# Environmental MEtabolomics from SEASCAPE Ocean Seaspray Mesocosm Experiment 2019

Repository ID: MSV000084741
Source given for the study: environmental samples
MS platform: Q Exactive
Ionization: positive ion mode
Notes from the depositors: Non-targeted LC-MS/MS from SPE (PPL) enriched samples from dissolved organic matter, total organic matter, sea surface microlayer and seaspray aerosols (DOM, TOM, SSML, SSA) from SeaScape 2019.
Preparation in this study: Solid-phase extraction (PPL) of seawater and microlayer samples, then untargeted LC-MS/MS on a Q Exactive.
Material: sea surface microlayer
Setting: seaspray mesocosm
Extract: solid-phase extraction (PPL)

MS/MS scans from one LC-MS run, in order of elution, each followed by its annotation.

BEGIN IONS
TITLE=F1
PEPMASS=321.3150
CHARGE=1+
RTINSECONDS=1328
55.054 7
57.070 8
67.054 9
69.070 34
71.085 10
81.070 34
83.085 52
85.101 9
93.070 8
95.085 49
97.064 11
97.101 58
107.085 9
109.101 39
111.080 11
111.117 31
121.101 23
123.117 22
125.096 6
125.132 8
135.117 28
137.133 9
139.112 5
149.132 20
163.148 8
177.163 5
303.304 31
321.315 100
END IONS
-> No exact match. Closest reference: FA 18:1 ([M+H-H2O]+ 265.2526), shifted by +56.0626 (+C4H8). Ion formula C22H41O+. Probably C4H8 more (longer chain); the site is not known.
Assigned peaks: m/z 321.315 C22H41O+ precursor; m/z 303.304 C22H39+ (H2O lost); m/z 177.163 C13H21+ (C9H20O lost); m/z 163.148 C12H19+ (C10H22O lost); m/z 149.132 C11H17+ (C11H24O lost); m/z 139.112 C9H15O+ (C13H26 lost); m/z 137.133 C10H17+ (C12H24O lost); m/z 135.117 C10H15+ (C12H26O lost); m/z 125.132 C9H17+ (C13H24O lost); m/z 125.096 C8H13O+ (C14H28 lost); m/z 123.117 C9H15+ (C13H26O lost); m/z 121.101 C9H13+; m/z 111.117 C8H15+; m/z 111.080 C7H11O+; m/z 109.101 C8H13+; m/z 107.085 C8H11+; m/z 97.101 C7H13+; m/z 97.064 C6H9O+; m/z 95.085 C7H11+; m/z 93.070 C7H9+; m/z 85.101 C6H13+; m/z 83.085 C6H11+; m/z 81.070 C6H9+; m/z 71.085 C5H11+; m/z 69.070 C5H9+; m/z 67.054 C5H7+; m/z 57.070 C4H9+; m/z 55.054 C4H7+

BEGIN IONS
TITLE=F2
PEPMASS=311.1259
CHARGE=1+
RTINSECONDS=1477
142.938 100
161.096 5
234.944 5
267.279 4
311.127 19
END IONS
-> Composition C14H28ClOS2+; not identified further.
Assigned peaks: m/z 311.127 C14H28ClOS2+ precursor; m/z 142.938 C2H4ClOS2+ (C12H24 lost)

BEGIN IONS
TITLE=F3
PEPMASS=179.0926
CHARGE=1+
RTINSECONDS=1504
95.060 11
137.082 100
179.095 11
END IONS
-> Composition C8H11N4O+; not identified further.
Assigned peaks: m/z 137.082 C6H9N4+ (C2H2O lost); m/z 95.060 C5H7N2+ (C3H4N2O lost)

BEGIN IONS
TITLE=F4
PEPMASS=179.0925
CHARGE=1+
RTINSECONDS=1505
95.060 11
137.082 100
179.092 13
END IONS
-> Composition C8H11N4O+; not identified further.
Assigned peaks: m/z 179.092 C8H11N4O+ precursor; m/z 137.082 C6H9N4+ (C2H2O lost); m/z 95.060 C5H7N2+ (C3H4N2O lost)

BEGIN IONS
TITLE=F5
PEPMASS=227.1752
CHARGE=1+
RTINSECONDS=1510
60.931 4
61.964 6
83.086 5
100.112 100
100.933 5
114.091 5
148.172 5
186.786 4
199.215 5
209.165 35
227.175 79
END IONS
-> Composition C12H23N2O2+; not identified further.
Assigned peaks: m/z 227.175 C12H23N2O2+ precursor; m/z 209.165 C12H21N2O+ (H2O lost); m/z 114.091 C6H12NO+ (C6H11NO lost); m/z 100.112 C6H14N+ (C6H9NO2 lost); m/z 83.086 C6H11+ (C6H12N2O2 lost)

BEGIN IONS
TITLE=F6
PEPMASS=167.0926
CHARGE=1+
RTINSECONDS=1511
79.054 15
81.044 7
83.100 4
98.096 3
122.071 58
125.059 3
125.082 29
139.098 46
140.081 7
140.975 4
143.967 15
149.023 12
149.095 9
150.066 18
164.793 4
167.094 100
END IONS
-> Composition C7H11N4O+; not identified further.
Assigned peaks: m/z 150.066 C7H8N3O+ (NH3 lost); m/z 140.081 C6H10N3O+ (HCN lost); m/z 139.098 C6H11N4+ (CO lost); m/z 125.082 C5H9N4+ (C2H2O lost); m/z 122.071 C6H8N3+ (CH3NO lost); m/z 81.044 C4H5N2+ (C3H6N2O lost)

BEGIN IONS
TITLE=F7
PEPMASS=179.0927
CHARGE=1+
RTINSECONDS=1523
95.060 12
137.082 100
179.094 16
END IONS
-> Composition C8H11N4O+; not identified further.
Assigned peaks: m/z 179.094 C8H11N4O+ precursor; m/z 137.082 C6H9N4+ (C2H2O lost); m/z 95.060 C5H7N2+ (C3H4N2O lost)

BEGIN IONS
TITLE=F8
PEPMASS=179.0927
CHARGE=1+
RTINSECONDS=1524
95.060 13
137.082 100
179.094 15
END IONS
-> Composition C8H11N4O+; not identified further.
Assigned peaks: m/z 179.094 C8H11N4O+ precursor; m/z 137.082 C6H9N4+ (C2H2O lost); m/z 95.060 C5H7N2+ (C3H4N2O lost)

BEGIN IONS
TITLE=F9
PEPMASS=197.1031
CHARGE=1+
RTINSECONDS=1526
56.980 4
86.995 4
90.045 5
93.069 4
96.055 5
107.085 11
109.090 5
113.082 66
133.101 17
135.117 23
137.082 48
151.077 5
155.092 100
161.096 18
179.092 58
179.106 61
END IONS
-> Likely formula C8H12N4O2 ([M+H]+, ion C8H13N4O2+).
Assigned peaks: m/z 179.092 C8H11N4O+ (H2O lost); m/z 155.092 C6H11N4O+ (C2H2O lost); m/z 137.082 C6H9N4+ (C2H4O2 lost); m/z 113.082 C4H9N4+ (C4H4O2 lost); m/z 96.055 C4H6N3+ (C4H7NO2 lost)

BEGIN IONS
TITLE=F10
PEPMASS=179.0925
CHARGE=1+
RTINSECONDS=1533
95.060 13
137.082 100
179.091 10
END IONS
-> Composition C8H11N4O+; not identified further.
Assigned peaks: m/z 179.091 C8H11N4O+ precursor; m/z 137.082 C6H9N4+ (C2H2O lost); m/z 95.060 C5H7N2+ (C3H4N2O lost)

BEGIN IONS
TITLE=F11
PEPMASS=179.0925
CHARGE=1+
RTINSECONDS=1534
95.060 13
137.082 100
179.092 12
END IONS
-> Composition C8H11N4O+; not identified further.
Assigned peaks: m/z 179.092 C8H11N4O+ precursor; m/z 137.082 C6H9N4+ (C2H2O lost); m/z 95.060 C5H7N2+ (C3H4N2O lost)

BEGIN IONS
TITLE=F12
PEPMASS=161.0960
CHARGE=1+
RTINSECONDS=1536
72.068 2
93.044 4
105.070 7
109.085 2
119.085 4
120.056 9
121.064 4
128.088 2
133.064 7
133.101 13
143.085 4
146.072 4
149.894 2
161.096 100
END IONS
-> Composition C11H13O+; not identified further.
Assigned peaks: m/z 161.096 C11H13O+ precursor; m/z 146.072 C10H10O+•; m/z 143.085 C11H11+ (H2O lost); m/z 133.101 C10H13+ (CO lost); m/z 133.064 C9H9O+ (C2H4 lost); m/z 121.064 C8H9O+ (C3H4 lost); m/z 120.056 C8H8O+•; m/z 119.085 C9H11+ (C2H2O lost); m/z 105.070 C8H9+ (C3H4O lost)

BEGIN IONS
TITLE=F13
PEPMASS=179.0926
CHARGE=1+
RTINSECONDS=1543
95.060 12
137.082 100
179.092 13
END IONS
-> Composition C8H11N4O+; not identified further.
Assigned peaks: m/z 179.092 C8H11N4O+ precursor; m/z 137.082 C6H9N4+ (C2H2O lost); m/z 95.060 C5H7N2+ (C3H4N2O lost)

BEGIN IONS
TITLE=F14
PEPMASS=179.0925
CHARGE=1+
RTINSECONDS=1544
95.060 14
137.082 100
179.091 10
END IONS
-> Composition C8H11N4O+; not identified further.
Assigned peaks: m/z 179.091 C8H11N4O+ precursor; m/z 137.082 C6H9N4+ (C2H2O lost); m/z 95.060 C5H7N2+ (C3H4N2O lost)

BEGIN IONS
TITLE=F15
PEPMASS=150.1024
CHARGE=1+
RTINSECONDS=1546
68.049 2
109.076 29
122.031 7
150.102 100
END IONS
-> Composition C8H12N3+; not identified further.
Assigned peaks: m/z 150.102 C8H12N3+ precursor; m/z 109.076 C6H9N2+ (C2H3N lost); m/z 68.049 C4H6N+ (C4H6N2 lost)

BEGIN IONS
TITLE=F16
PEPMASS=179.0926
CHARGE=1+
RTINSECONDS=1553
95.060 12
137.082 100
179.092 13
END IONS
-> Composition C8H11N4O+; not identified further.
Assigned peaks: m/z 179.092 C8H11N4O+ precursor; m/z 137.082 C6H9N4+ (C2H2O lost); m/z 95.060 C5H7N2+ (C3H4N2O lost)

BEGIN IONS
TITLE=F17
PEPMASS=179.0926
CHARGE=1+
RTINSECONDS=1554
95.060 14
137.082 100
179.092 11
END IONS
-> Composition C8H11N4O+; not identified further.
Assigned peaks: m/z 179.092 C8H11N4O+ precursor; m/z 137.082 C6H9N4+ (C2H2O lost); m/z 95.060 C5H7N2+ (C3H4N2O lost)

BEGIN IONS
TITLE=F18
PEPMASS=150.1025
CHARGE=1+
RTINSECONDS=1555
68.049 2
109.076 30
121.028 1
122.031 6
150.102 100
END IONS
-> Composition C8H12N3+; not identified further.
Assigned peaks: m/z 150.102 C8H12N3+ precursor; m/z 109.076 C6H9N2+ (C2H3N lost); m/z 68.049 C4H6N+ (C4H6N2 lost)

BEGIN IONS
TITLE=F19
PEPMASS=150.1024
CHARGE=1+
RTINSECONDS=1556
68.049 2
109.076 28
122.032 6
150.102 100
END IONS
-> Composition C8H12N3+; not identified further.
Assigned peaks: m/z 150.102 C8H12N3+ precursor; m/z 109.076 C6H9N2+ (C2H3N lost); m/z 68.049 C4H6N+ (C4H6N2 lost)

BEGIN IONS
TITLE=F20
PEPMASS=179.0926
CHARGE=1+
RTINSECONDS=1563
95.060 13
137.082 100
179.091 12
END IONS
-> Composition C8H11N4O+; not identified further.
Assigned peaks: m/z 179.091 C8H11N4O+ precursor; m/z 137.082 C6H9N4+ (C2H2O lost); m/z 95.060 C5H7N2+ (C3H4N2O lost)

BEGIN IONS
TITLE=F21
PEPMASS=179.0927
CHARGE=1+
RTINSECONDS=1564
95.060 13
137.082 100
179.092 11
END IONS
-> Likely formula C8H10N4O ([M+H]+, ion C8H11N4O+).
Assigned peaks: m/z 179.092 C8H11N4O+ precursor; m/z 137.082 C6H9N4+ (C2H2O lost); m/z 95.060 C5H7N2+ (C3H4N2O lost)

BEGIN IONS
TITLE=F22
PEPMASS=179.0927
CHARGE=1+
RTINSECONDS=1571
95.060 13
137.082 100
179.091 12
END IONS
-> Likely formula C8H10N4O ([M+H]+, ion C8H11N4O+).
Assigned peaks: m/z 179.091 C8H11N4O+ precursor; m/z 137.082 C6H9N4+ (C2H2O lost); m/z 95.060 C5H7N2+ (C3H4N2O lost)
